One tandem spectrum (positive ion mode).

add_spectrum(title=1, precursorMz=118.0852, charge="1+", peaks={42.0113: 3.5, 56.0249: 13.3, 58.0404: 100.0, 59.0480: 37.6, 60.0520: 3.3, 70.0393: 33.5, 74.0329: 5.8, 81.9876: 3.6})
Composition C5H12NO2+; not identified further. Estimated probability 0.93. RT = 0.5 min.
Annotated peaks: m/z 59.0480 C3H7O+ (loss of C2H5NO)

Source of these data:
Organism: Mus musculus
MS platform: impact II
Sample metadata: method: reversed-phase C18, positive mode, Impact II QTOF; material: brown adipose tissue
Title: Analysis of dietary 13C6 isotope tracing through untargeted metabolomics - Reversephasepositive part
Tags: Kidney
Repository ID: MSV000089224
